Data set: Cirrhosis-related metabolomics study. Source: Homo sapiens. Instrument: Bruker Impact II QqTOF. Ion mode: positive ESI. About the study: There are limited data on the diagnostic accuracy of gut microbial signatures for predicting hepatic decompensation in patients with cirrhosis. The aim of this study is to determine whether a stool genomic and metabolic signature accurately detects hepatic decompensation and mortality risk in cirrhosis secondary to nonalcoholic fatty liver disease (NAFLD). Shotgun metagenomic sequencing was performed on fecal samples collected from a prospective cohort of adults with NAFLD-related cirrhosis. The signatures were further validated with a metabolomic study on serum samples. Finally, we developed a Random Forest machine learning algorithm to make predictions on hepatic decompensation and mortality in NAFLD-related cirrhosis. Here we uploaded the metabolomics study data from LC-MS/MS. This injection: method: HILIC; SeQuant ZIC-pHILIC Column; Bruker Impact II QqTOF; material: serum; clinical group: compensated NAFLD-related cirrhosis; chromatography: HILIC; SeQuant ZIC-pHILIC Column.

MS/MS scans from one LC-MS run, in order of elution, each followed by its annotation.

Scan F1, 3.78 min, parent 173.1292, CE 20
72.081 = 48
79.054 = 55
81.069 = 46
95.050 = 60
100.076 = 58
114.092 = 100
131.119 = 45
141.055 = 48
Likely formula C8H16N2O2 ([M+H]+, ion C8H17N2O2+).
Chance of each structure for C8H16N2O2 [M+H]+: N-(4-acetamidobutyl)acetamide, CC(=O)NCCCCNC(C)=O, p=0.25; something else, p=0.75
Peak assignments: 131.119 C6H15N2O+ (C2H2O lost); 114.092 C6H12NO+ (C2H5NO lost); 100.076 C5H10NO+ (C3H7NO lost); 95.050 C6H7O+ (C2H10N2O lost); 81.069 C6H9+ (C2H8N2O2 lost); 79.054 C6H7+ (C2H10N2O2 lost); 72.081 C4H10N+

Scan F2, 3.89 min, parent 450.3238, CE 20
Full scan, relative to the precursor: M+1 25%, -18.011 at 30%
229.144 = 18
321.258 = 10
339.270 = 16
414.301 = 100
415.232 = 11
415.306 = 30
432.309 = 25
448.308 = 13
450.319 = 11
Glycoursodeoxycholic acid, CC(CCC(=O)NCC(=O)O)C1CCC2C3C(O)CC4CC(O)CCC4(C)C3CCC12C or a close isomer (C26H43NO5, [M+H]+). Likely class: Steroids and steroid derivatives.
Peak assignments: 450.319 C26H44NO5+ (precursor); 432.309 C26H42NO4+ (H2O lost); 414.301 C26H40NO3+ (2 H2O lost); 339.270 C24H35O+; 321.258 C24H33+; 229.144 C12H21O4+

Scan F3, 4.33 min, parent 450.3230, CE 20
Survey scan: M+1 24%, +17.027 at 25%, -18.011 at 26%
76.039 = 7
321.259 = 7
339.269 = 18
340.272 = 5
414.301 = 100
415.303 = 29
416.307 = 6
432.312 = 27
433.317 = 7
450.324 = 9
[M+H]+ of Glycoursodeoxycholic acid (C26H43NO5); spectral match. CC(CCC(=O)NCC(=O)O)C1CCC2C3C(O)CC4CC(O)CCC4(C)C3CCC12C Alternative with the same formula: Glycohyodeoxycholic acid (CC(CCC(=O)NCC(=O)O)C1CCC2C3CC(O)C4CC(O)CCC4(C)C3CCC12C).
Peak assignments: 450.324 C26H44NO5+ (precursor); 432.312 C26H42NO4+ (H2O lost); 414.301 C26H40NO3+ (2 H2O lost); 339.269 C24H35O+; 321.259 C24H33+; 76.039 C2H6NO2+

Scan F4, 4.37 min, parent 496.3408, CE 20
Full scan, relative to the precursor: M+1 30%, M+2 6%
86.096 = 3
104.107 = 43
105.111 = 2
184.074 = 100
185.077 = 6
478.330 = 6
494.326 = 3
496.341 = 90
lysophosphatidylcholine; LPC 16:0; C24H50NO7P; [M+H]+. Branching and the place of the chain on the backbone are not determined.
Peak assignments: 496.341 C24H51NO7P+ (precursor); 478.330 C24H49NO6P+ (H2O lost); 184.074 C5H15NO4P+; 104.107 C5H14NO+

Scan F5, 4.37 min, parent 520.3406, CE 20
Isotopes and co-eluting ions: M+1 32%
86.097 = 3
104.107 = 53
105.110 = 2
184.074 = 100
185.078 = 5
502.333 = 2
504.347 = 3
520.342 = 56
[M+H]+ of LPC 18:2, C26H50NO7P (rule-based lipid annotation).
Peak assignments: 520.342 C26H51NO7P+ (precursor); 184.074 C5H15NO4P+; 104.107 C5H14NO+

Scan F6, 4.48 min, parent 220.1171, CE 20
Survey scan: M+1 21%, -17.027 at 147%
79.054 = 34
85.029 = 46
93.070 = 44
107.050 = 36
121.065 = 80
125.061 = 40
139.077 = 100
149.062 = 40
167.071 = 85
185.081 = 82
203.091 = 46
Likely formula C9H14O5 ([M+NH4]+, ion C9H18NO5+).
Peak assignments: 203.091 C9H15O5+ (NH3 lost); 185.081 C9H13O4+ (H2O + NH3 lost); 167.071 C9H11O3+ (2 H2O + NH3 lost); 149.062 C9H9O2+ (H9NO3 lost); 139.077 C8H11O2+ (CH7NO3 lost); 125.061 C7H9O2+ (C2H9NO3 lost); 121.065 C8H9O+ (CH9NO4 lost); 107.050 C7H7O+; 93.070 C7H9+; 85.029 C4H5O2+; 79.054 C6H7+

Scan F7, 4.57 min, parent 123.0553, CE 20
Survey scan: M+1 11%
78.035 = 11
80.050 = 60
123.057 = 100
C6H6N2O, seen as [M+H]+; assigned to Nicotinamide, NC(=O)c1cccnc1. Likely class: Pyridines and derivatives.
Chance of each structure for C6H6N2O [M+H]+: Nicotinamide, NC(=O)c1cccnc1, p=0.94; something else, p=0.06
Peak assignments: 123.057 C6H7N2O+ (precursor); 80.050 C5H6N+ (HNCO lost); 78.035 C5H4N+ (CH3NO lost)

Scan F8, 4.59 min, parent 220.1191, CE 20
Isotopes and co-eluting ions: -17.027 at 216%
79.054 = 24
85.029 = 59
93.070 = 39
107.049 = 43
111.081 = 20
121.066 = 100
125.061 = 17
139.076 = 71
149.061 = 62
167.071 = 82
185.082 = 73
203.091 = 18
Likely formula C9H14O5 ([M+NH4]+, ion C9H18NO5+).
Peak assignments: 203.091 C9H15O5+ (NH3 lost); 185.082 C9H13O4+ (H2O + NH3 lost); 167.071 C9H11O3+ (2 H2O + NH3 lost); 149.061 C9H9O2+ (H9NO3 lost); 139.076 C8H11O2+ (CH7NO3 lost); 125.061 C7H9O2+ (C2H9NO3 lost); 121.066 C8H9O+ (CH9NO4 lost); 111.081 C7H11O+; 107.049 C7H7O+; 93.070 C7H9+; 85.029 C4H5O2+; 79.054 C6H7+

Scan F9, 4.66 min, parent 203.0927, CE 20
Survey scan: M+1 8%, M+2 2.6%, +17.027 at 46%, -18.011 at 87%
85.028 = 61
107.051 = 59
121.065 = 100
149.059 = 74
Ion formula C9H15O5+; adduct and structure open. Another ion of the same compound would help confirm this.
Peak assignments: 149.059 C9H9O2+ (3 H2O lost); 121.065 C8H9O+ (CH6O4 lost); 107.051 C7H7O+ (C2H8O4 lost); 85.028 C4H5O2+

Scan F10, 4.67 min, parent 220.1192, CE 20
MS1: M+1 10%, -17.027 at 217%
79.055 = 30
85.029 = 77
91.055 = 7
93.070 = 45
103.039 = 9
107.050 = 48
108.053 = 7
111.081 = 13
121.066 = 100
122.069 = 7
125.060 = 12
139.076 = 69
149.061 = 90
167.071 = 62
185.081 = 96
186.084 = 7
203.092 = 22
Likely formula C9H14O5 ([M+NH4]+, ion C9H18NO5+).
Peak assignments: 203.092 C9H15O5+ (NH3 lost); 185.081 C9H13O4+ (H2O + NH3 lost); 167.071 C9H11O3+ (2 H2O + NH3 lost); 149.061 C9H9O2+ (H9NO3 lost); 139.076 C8H11O2+ (CH7NO3 lost); 125.060 C7H9O2+ (C2H9NO3 lost); 121.066 C8H9O+ (CH9NO4 lost); 111.081 C7H11O+; 107.050 C7H7O+; 103.039 C4H7O3+; 93.070 C7H9+; 91.055 C7H7+; 85.029 C4H5O2+; 79.055 C6H7+

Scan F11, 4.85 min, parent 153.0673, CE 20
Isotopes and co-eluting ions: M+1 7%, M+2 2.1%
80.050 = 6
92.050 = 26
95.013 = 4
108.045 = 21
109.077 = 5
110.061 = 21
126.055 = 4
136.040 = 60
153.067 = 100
Ion formula C7H9N2O2+; adduct and structure open. Likely class: Pyridines and derivatives.
Peak assignments: 153.067 C7H9N2O2+ (precursor); 136.040 C7H6NO2+ (NH3 lost); 126.055 C6H8NO2+ (HCN lost); 110.061 C6H8NO+ (HNCO lost); 109.077 C6H9N2+ (CO2 lost); 108.045 C6H6NO+ (CH3NO lost); 95.013 C5H3O2+ (C2H6N2 lost); 92.050 C6H6N+ (CH3NO2 lost); 80.050 C5H6N+ (C2H3NO2 lost)

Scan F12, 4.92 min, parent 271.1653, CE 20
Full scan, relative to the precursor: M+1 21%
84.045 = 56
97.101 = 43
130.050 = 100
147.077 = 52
Ion formula C13H23N2O4+; adduct and structure open. Likely class: Carboxylic acids and derivatives.
Peak assignments: 147.077 C5H11N2O3+; 130.050 C5H8NO3+; 97.101 C7H13+; 84.045 C4H6NO+

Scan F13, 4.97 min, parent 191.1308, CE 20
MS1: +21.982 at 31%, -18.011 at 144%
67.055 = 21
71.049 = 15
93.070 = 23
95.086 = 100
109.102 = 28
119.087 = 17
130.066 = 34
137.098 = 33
Likely formula C9H18O4 ([M+H]+, ion C9H19O4+).
Chance of each structure for C9H18O4 [M+H]+: 3,8-dihydroxynonanoic acid, CC(O)CCCCC(O)CC(=O)O, p=0.08; 3,9-dihydroxynonanoic acid, O=C(O)CC(O)CCCCCCO, p=0.03; something else, p=0.89
Peak assignments: 137.098 C9H13O+ (3 H2O lost); 119.087 C9H11+ (H8O4 lost); 109.102 C8H13+ (CH6O4 lost); 95.086 C7H11+ (C2H8O4 lost); 93.070 C7H9+ (C2H10O4 lost); 71.049 C4H7O+; 67.055 C5H7+

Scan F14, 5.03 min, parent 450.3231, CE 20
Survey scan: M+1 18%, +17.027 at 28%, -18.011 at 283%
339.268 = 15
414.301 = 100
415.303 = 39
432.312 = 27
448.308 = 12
Glycoursodeoxycholic acid, CC(CCC(=O)NCC(=O)O)C1CCC2C3C(O)CC4CC(O)CCC4(C)C3CCC12C or a close isomer (C26H43NO5, [M+H]+).
Chance of each structure for C26H43NO5 [M+H]+: Glycoursodeoxycholic acid, CC(CCC(=O)NCC(=O)O)C1CCC2C3C(O)CC4CC(O)CCC4(C)C3CCC12C, p=0.15; Glycohyodeoxycholic acid, CC(CCC(=O)NCC(=O)O)C1CCC2C3CC(O)C4CC(O)CCC4(C)C3CCC12C, p=0.05; glycodeoxycholic acid, CC(CCC(=O)NCC(=O)O)C1CCC2C3CCC4CC(O)CCC4(C)C3CC(O)C12C, p=0.05; something else, p=0.75
Peak assignments: 432.312 C26H42NO4+ (H2O lost); 414.301 C26H40NO3+ (2 H2O lost); 339.268 C24H35O+

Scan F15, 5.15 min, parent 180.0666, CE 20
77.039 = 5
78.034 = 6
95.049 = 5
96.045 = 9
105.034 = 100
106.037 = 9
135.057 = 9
Ion formula C9H10NO3+; adduct and structure open.
Peak assignments: 105.034 C7H5O+ (C2H5NO2 lost); 96.045 C5H6NO+ (C4H4O2 lost); 95.049 C6H7O+ (C3H3NO2 lost); 78.034 C5H4N+; 77.039 C6H5+

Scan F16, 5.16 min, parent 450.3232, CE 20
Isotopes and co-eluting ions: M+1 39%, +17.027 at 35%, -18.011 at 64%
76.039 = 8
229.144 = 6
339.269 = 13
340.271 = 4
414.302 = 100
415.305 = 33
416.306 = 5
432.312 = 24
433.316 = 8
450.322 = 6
Level 2: Glycoursodeoxycholic acid | C26H43NO5 | [M+H]+ | CC(CCC(=O)NCC(=O)O)C1CCC2C3C(O)CC4CC(O)CCC4(C)C3CCC12C The spectrum does not separate it from Glycohyodeoxycholic acid (CC(CCC(=O)NCC(=O)O)C1CCC2C3CC(O)C4CC(O)CCC4(C)C3CCC12C).
Peak assignments: 450.322 C26H44NO5+ (precursor); 432.312 C26H42NO4+ (H2O lost); 414.302 C26H40NO3+ (2 H2O lost); 339.269 C24H35O+; 76.039 C2H6NO2+

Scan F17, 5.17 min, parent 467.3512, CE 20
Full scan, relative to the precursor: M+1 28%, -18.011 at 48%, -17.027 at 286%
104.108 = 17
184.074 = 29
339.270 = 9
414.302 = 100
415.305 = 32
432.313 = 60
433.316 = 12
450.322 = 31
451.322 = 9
Glycoursodeoxycholic acid, CC(CCC(=O)NCC(=O)O)C1CCC2C3C(O)CC4CC(O)CCC4(C)C3CCC12C or a close isomer (C26H43NO5, [M+NH4]+).
Chance of each structure for C26H43NO5 [M+NH4]+: glycodeoxycholic acid, CC(CCC(=O)NCC(=O)O)C1CCC2C3CCC4CC(O)CCC4(C)C3CC(O)C12C, p=0.30; Glycohyodeoxycholic acid, CC(CCC(=O)NCC(=O)O)C1CCC2C3CC(O)C4CC(O)CCC4(C)C3CCC12C, p=0.16; Glycoursodeoxycholic acid, CC(CCC(=O)NCC(=O)O)C1CCC2C3C(O)CC4CC(O)CCC4(C)C3CCC12C, p=0.06; something else, p=0.48
Peak assignments: 451.322 C25H43N2O5+ (CH4 lost); 450.322 C26H44NO5+ (NH3 lost); 432.313 C26H42NO4+ (H2O + NH3 lost); 414.302 C26H40NO3+ (2 H2O + NH3 lost); 104.108 C5H14NO+

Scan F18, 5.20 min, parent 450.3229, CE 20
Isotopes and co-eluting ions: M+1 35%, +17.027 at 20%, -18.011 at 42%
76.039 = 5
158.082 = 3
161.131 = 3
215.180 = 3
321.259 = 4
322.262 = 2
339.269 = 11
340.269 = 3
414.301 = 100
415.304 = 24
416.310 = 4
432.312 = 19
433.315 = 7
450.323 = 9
[M+H]+ of Glycoursodeoxycholic acid (C26H43NO5); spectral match. CC(CCC(=O)NCC(=O)O)C1CCC2C3C(O)CC4CC(O)CCC4(C)C3CCC12C Ambiguous: Glycohyodeoxycholic acid (CC(CCC(=O)NCC(=O)O)C1CCC2C3CC(O)C4CC(O)CCC4(C)C3CCC12C) fits too. Possibly an in-source product of F17.
Peak assignments: 450.323 C26H44NO5+ (precursor); 432.312 C26H42NO4+ (H2O lost); 414.301 C26H40NO3+ (2 H2O lost); 340.269 C23H34NO+; 339.269 C24H35O+; 321.259 C24H33+; 215.180 C16H23+; 158.082 C7H12NO3+; 76.039 C2H6NO2+

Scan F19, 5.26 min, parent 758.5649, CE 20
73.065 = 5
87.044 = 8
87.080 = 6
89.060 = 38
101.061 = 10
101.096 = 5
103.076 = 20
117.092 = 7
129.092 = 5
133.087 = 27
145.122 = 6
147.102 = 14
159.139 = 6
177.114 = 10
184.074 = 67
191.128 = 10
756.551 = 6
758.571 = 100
Likely formula C42H80NO8P ([M+H]+, ion C42H81NO8P+). Likely class: Glycerophospholipids.
Peak assignments: 758.571 C42H81NO8P+ (precursor); 191.128 C9H19O4+; 184.074 C5H15NO4P+; 159.139 C9H19O2+; 147.102 C7H15O3+; 145.122 C8H17O2+; 129.092 C7H13O2+; 117.092 C6H13O2+; 103.076 C5H11O2+; 101.096 C6H13O+; 101.061 C5H9O2+; 87.080 C5H11O+; 87.044 C4H7O2+; 73.065 C4H9O+

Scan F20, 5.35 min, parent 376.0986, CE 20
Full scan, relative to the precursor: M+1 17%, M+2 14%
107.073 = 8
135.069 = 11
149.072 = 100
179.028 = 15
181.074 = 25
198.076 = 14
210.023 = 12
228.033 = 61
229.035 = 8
C17H17N3O5S, [M+H]+, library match (level 2). SMILES S(=O)(Cc1ncc(C(=O)O)c(OC)c1C)c1nc2cc(OC)ccc2[nH]1.
Peak assignments: 228.033 C9H10NO4S+; 210.023 C9H8NO3S+; 198.076 C9H12NO4+; 179.028 C8H7N2OS+; 149.072 C8H9N2O+
